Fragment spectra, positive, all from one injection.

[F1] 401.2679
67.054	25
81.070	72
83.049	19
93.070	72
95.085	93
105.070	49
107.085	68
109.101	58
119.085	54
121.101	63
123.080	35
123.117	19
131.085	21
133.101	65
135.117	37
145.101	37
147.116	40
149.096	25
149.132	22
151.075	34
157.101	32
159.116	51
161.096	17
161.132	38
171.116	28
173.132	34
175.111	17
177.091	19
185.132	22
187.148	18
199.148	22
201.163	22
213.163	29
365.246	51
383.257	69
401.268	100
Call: The ion is C25H37O4+. RT = 4.2 min.
Peaks:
- 401.268 C25H37O4+ (precursor)
- 383.257 C25H35O3+
- 365.246 C25H33O2+
- 213.163 C16H21+
- 201.163 C15H21+
- 199.148 C15H19+
- 187.148 C14H19+
- 185.132 C14H17+
- 177.091 C11H13O2+
- 175.111 C12H15O+
- 173.132 C13H17+
- 171.116 C13H15+
- 161.132 C12H17+
- 161.096 C11H13O+
- 159.116 C12H15+
- 157.101 C12H13+
- 151.075 C9H11O2+
- 149.132 C11H17+
- 149.096 C10H13O+
- 147.116 C11H15+
- 145.101 C11H13+
- 135.117 C10H15+
- 133.101 C10H13+
- 131.085 C10H11+
- 123.117 C9H15+
- 123.080 C8H11O+
- 121.101 C9H13+
- 119.085 C9H11+
- 109.101 C8H13+
- 107.085 C8H11+
- 105.070 C8H9+
- 95.085 C7H11+
- 93.070 C7H9+
- 83.049 C5H7O+
- 81.070 C6H9+
- 67.054 C5H7+

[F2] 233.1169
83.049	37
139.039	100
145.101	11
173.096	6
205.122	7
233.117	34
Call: The ion is C14H17O3+. RT = 4.1 min.
Peaks:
- 233.117 C14H17O3+ (precursor)
- 205.122 C13H17O2+
- 173.096 C12H13O+
- 145.101 C11H13+
- 139.039 C7H7O3+
- 83.049 C5H7O+

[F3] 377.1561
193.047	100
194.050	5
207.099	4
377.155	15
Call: Likely formula C18H26O7 ([M+Na]+, ion C18H26NaO7+). RT = 4.3 min.
Peaks:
- 377.155 C18H26NaO7+ (precursor)
- 207.099 C10H16NaO3+
- 193.047 C8H10NaO4+

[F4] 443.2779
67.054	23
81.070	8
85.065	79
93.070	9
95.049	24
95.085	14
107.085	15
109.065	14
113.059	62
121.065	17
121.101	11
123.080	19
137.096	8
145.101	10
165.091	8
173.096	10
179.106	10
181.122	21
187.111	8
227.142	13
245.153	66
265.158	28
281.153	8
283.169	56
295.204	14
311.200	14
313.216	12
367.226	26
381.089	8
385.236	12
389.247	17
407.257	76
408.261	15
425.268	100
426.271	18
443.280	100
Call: The ion is C27H39O5+. RT = 4.2 min.
Peaks:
- 443.280 C27H39O5+ (precursor)
- 425.268 C27H37O4+
- 407.257 C27H35O3+
- 389.247 C27H33O2+
- 385.236 C24H33O4+
- 367.226 C24H31O3+
- 313.216 C21H29O2+
- 311.200 C21H27O2+
- 295.204 C21H27O+
- 283.169 C19H23O2+
- 281.153 C19H21O2+
- 265.158 C19H21O+
- 245.153 C16H21O2+
- 227.142 C16H19O+
- 187.111 C13H15O+
- 181.122 C11H17O2+
- 179.106 C11H15O2+
- 173.096 C12H13O+
- 165.091 C10H13O2+
- 145.101 C11H13+
- 137.096 C9H13O+
- 123.080 C8H11O+
- 121.101 C9H13+
- 121.065 C8H9O+
- 113.059 C6H9O2+
- 109.065 C7H9O+
- 107.085 C8H11+
- 95.085 C7H11+
- 95.049 C6H7O+
- 93.070 C7H9+
- 85.065 C5H9O+
- 81.070 C6H9+
- 67.054 C5H7+

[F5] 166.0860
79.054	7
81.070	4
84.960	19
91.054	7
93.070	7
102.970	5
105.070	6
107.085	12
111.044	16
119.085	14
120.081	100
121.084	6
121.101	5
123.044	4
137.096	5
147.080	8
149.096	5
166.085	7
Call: Likely formula C9H11NO2 ([M+H]+, ion C9H12NO2+). RT = 4.2 min.
Peaks:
- 166.085 C9H12NO2+ (precursor)
- 123.044 C7H7O2+
- 120.081 C8H10N+
- 111.044 C6H7O2+
- 107.085 C8H11+
- 105.070 C8H9+
- 93.070 C7H9+
- 91.054 C7H7+
- 81.070 C6H9+
- 79.054 C6H7+
Chance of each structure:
- 13% Cinnamic acid, O=C(O)C=Cc1ccccc1 as [M+NH4]+
- 5% Phenylalanine, NC(Cc1ccccc1)C(=O)O as [M+H]+
- 82% other

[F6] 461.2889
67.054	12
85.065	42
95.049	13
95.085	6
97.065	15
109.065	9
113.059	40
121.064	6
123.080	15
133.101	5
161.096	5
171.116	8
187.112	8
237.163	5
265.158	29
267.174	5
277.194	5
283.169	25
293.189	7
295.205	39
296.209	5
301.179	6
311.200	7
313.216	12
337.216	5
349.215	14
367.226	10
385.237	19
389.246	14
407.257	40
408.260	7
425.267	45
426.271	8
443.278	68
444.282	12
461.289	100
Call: The ion is C27H41O6+. RT = 4.2 min.
Peaks:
- 461.289 C27H41O6+ (precursor)
- 443.278 C27H39O5+
- 425.267 C27H37O4+
- 407.257 C27H35O3+
- 389.246 C27H33O2+
- 385.237 C24H33O4+
- 367.226 C24H31O3+
- 349.215 C24H29O2+
- 313.216 C21H29O2+
- 311.200 C21H27O2+
- 301.179 C19H25O3+
- 295.205 C21H27O+
- 283.169 C19H23O2+
- 267.174 C19H23O+
- 237.163 C18H21+
- 187.112 C13H15O+
- 171.116 C13H15+
- 161.096 C11H13O+
- 133.101 C10H13+
- 123.080 C8H11O+
- 121.064 C8H9O+
- 113.059 C6H9O2+
- 109.065 C7H9O+
- 97.065 C6H9O+
- 95.085 C7H11+
- 95.049 C6H7O+
- 85.065 C5H9O+
- 67.054 C5H7+

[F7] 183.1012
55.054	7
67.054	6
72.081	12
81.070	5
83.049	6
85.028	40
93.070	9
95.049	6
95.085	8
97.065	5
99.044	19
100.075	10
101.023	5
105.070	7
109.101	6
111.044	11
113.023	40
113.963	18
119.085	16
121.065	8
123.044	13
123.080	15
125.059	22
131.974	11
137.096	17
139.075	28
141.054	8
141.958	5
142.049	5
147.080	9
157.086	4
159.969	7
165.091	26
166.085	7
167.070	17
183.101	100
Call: The ion is C10H15O3+. RT = 4.3 min.
Peaks:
- 183.101 C10H15O3+ (precursor)
- 167.070 C9H11O3+
- 165.091 C10H13O2+
- 157.086 C8H13O3+
- 147.080 C10H11O+
- 141.054 C7H9O3+
- 139.075 C8H11O2+
- 137.096 C9H13O+
- 125.059 C7H9O2+
- 123.080 C8H11O+
- 123.044 C7H7O2+
- 121.065 C8H9O+
- 119.085 C9H11+
- 113.023 C5H5O3+
- 111.044 C6H7O2+
- 109.101 C8H13+
- 105.070 C8H9+
- 101.023 C4H5O3+
- 99.044 C5H7O2+
- 97.065 C6H9O+
- 95.085 C7H11+
- 95.049 C6H7O+
- 93.070 C7H9+
- 85.028 C4H5O2+
- 83.049 C5H7O+
- 81.070 C6H9+
- 67.054 C5H7+
- 55.054 C4H7+

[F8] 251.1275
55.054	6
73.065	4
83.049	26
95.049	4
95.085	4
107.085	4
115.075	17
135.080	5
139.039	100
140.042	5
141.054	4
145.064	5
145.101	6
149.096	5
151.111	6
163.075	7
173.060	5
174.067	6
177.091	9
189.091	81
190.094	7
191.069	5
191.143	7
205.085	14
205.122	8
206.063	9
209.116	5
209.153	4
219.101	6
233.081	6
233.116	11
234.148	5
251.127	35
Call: Likely formula C14H18O4 ([M+H]+, ion C14H19O4+). RT = 4.1 min.
Peaks:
- 251.127 C14H19O4+ (precursor)
- 233.116 C14H17O3+
- 219.101 C13H15O3+
- 209.116 C12H17O3+
- 205.122 C13H17O2+
- 205.085 C12H13O3+
- 191.069 C11H11O3+
- 189.091 C12H13O2+
- 177.091 C11H13O2+
- 173.060 C11H9O2+
- 163.075 C10H11O2+
- 151.111 C10H15O+
- 149.096 C10H13O+
- 145.101 C11H13+
- 145.064 C10H9O+
- 141.054 C7H9O3+
- 139.039 C7H7O3+
- 135.080 C9H11O+
- 115.075 C6H11O2+
- 107.085 C8H11+
- 95.085 C7H11+
- 95.049 C6H7O+
- 83.049 C5H7O+
- 73.065 C4H9O+
- 55.054 C4H7+

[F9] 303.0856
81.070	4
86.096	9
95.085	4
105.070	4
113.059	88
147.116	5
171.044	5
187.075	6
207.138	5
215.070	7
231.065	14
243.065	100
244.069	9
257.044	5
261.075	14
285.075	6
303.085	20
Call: Likely formula C16H14O6 ([M+H]+, ion C16H15O6+). RT = 4.3 min.
Peaks:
- 303.085 C16H15O6+ (precursor)
- 285.075 C16H13O5+
- 261.075 C14H13O5+
- 257.044 C14H9O5+
- 243.065 C14H11O4+
- 231.065 C13H11O4+
- 215.070 C13H11O3+
- 187.075 C12H11O2+
- 171.044 C11H7O2+
- 113.059 C6H9O2+
- 105.070 C8H9+
- 81.070 C6H9+

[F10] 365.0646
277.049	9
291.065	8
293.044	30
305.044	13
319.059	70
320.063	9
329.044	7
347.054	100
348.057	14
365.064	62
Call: Likely formula C20H12O7 ([M+H]+, ion C20H13O7+). RT = 4.3 min.
Peaks:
- 365.064 C20H13O7+ (precursor)
- 347.054 C20H11O6+
- 319.059 C19H11O5+
- 293.044 C17H9O5+
- 291.065 C18H11O4+
- 277.049 C17H9O4+

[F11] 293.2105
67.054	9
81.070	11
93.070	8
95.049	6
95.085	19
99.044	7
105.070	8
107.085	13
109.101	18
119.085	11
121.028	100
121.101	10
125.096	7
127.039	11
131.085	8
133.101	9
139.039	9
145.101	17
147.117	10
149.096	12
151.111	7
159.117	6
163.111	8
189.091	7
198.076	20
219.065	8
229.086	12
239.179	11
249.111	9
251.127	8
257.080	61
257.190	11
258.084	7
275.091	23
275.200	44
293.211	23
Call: The ion is C18H29O3+. RT = 4.3 min.
Peaks:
- 293.211 C18H29O3+ (precursor)
- 275.200 C18H27O2+
- 257.190 C18H25O+
- 239.179 C18H23+
- 163.111 C11H15O+
- 159.117 C12H15+
- 151.111 C10H15O+
- 149.096 C10H13O+
- 147.117 C11H15+
- 145.101 C11H13+
- 139.039 C7H7O3+
- 133.101 C10H13+
- 131.085 C10H11+
- 127.039 C6H7O3+
- 125.096 C8H13O+
- 121.101 C9H13+
- 121.028 C7H5O2+
- 119.085 C9H11+
- 109.101 C8H13+
- 107.085 C8H11+
- 105.070 C8H9+
- 99.044 C5H7O2+
- 95.085 C7H11+
- 95.049 C6H7O+
- 93.070 C7H9+
- 81.070 C6H9+
- 67.054 C5H7+

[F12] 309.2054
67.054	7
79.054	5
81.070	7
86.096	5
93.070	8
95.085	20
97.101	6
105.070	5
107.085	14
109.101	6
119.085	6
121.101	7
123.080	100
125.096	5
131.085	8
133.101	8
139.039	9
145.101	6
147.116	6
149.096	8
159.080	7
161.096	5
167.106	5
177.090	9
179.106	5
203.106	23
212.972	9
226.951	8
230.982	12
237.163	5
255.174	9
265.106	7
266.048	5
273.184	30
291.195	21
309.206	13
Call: The ion is C18H29O4+. RT = 4.3 min.
Peaks:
- 309.206 C18H29O4+ (precursor)
- 291.195 C18H27O3+
- 273.184 C18H25O2+
- 255.174 C18H23O+
- 237.163 C18H21+
- 179.106 C11H15O2+
- 177.090 C11H13O2+
- 167.106 C10H15O2+
- 161.096 C11H13O+
- 159.080 C11H11O+
- 149.096 C10H13O+
- 147.116 C11H15+
- 145.101 C11H13+
- 139.039 C7H7O3+
- 133.101 C10H13+
- 131.085 C10H11+
- 125.096 C8H13O+
- 123.080 C8H11O+
- 121.101 C9H13+
- 119.085 C9H11+
- 109.101 C8H13+
- 107.085 C8H11+
- 105.070 C8H9+
- 97.101 C7H13+
- 95.085 C7H11+
- 93.070 C7H9+
- 81.070 C6H9+
- 79.054 C6H7+
- 67.054 C5H7+

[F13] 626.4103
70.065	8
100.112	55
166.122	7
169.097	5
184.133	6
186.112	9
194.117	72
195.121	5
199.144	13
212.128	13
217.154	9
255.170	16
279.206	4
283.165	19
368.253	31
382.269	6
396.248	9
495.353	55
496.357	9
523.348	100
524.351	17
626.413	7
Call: Likely formula C31H55N5O8 ([M+H]+, ion C31H56N5O8+). Class: Peptidomimetics. RT = 4.3 min.
Peaks:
- 626.413 C31H56N5O8+ (precursor)
- 523.348 C27H47N4O6+
- 495.353 C26H47N4O5+
- 396.248 C20H34N3O5+
- 382.269 C20H36N3O4+
- 368.253 C19H34N3O4+
- 283.165 C14H23N2O4+
- 279.206 C16H27N2O2+
- 255.170 C13H23N2O3+
- 217.154 C10H21N2O3+
- 212.128 C11H18NO3+
- 199.144 C10H19N2O2+
- 194.117 C11H16NO2+
- 186.112 C9H16NO3+
- 184.133 C10H18NO2+
- 169.097 C8H13N2O2+
- 166.122 C10H16NO+
- 100.112 C6H14N+
- 70.065 C4H8N+

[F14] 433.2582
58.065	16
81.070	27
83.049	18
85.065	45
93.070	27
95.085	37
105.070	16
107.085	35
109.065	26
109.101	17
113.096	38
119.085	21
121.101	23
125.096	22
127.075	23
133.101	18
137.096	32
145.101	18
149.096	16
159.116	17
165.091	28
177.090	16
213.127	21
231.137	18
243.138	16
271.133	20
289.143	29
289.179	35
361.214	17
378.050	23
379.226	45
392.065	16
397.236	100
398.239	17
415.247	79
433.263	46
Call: The ion is C25H37O6+. RT = 4.2 min.
Peaks:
- 415.247 C25H35O5+
- 397.236 C25H33O4+
- 379.226 C25H31O3+
- 289.179 C18H25O3+
- 289.143 C17H21O4+
- 271.133 C17H19O3+
- 243.138 C16H19O2+
- 231.137 C15H19O2+
- 213.127 C15H17O+
- 177.090 C11H13O2+
- 165.091 C10H13O2+
- 159.116 C12H15+
- 149.096 C10H13O+
- 145.101 C11H13+
- 137.096 C9H13O+
- 133.101 C10H13+
- 127.075 C7H11O2+
- 125.096 C8H13O+
- 121.101 C9H13+
- 119.085 C9H11+
- 113.096 C7H13O+
- 109.101 C8H13+
- 109.065 C7H9O+
- 107.085 C8H11+
- 105.070 C8H9+
- 95.085 C7H11+
- 93.070 C7H9+
- 85.065 C5H9O+
- 83.049 C5H7O+
- 81.070 C6H9+

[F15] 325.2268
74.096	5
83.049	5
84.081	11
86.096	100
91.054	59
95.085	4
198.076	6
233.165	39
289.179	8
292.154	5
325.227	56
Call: Level 3: C21H29N2O | [M]+ | Denatonium or isomer | CC[N+](CC)(CC(=O)Nc1c(C)cccc1C)Cc1ccccc1. Class: Organic acids and derivatives / Carboxylic acids and derivatives. RT = 4.2 min.
Peaks:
- 325.227 C21H29N2O+ (precursor)
- 233.165 C14H21N2O+
- 91.054 C7H7+
- 86.096 C5H12N+
- 84.081 C5H10N+

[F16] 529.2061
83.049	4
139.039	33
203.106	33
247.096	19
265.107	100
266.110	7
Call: The ion is C28H33O10+. RT = 4.3 min.
Peaks:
- 265.107 C14H17O5+
- 247.096 C14H15O4+
- 203.106 C13H15O2+
- 139.039 C7H7O3+
- 83.049 C5H7O+

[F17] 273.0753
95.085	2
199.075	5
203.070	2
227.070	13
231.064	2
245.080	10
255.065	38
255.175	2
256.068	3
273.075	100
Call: The ion is C15H13O5+. RT = 4.2 min.
Peaks:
- 273.075 C15H13O5+ (precursor)
- 255.065 C15H11O4+
- 245.080 C14H13O4+
- 231.064 C13H11O4+
- 227.070 C14H11O3+
- 203.070 C12H11O3+
- 199.075 C13H11O2+

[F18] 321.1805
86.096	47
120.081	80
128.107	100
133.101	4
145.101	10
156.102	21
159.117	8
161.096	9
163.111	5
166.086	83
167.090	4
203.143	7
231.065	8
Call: Likely formula C17H24N2O4 ([M+H]+, ion C17H25N2O4+). Class: Carboxylic acids and derivatives. RT = 4.2 min.
Peaks:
- 203.143 C14H19O+
- 166.086 C9H12NO2+
- 163.111 C11H15O+
- 161.096 C11H13O+
- 159.117 C12H15+
- 156.102 C8H14NO2+
- 145.101 C11H13+
- 133.101 C10H13+
- 128.107 C7H14NO+
- 120.081 C8H10N+
- 86.096 C5H12N+
Chance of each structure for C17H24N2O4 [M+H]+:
- 20% CC(=O)NC(CC(C)C)C(=O)NC(Cc1ccccc1)C(=O)O
- 16% CCC(C)C(NC(C)=O)C(=O)NC(Cc1ccccc1)C(=O)O (in silico)
- 64% other

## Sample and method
Source: Alternaria
Instrument: Q Exactive
Extract: ethyl acetate
Material: fungal culture extract
Method: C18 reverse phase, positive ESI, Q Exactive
Time: 3 weeks
Data set: Chemical and Genetic Fungal Diversity
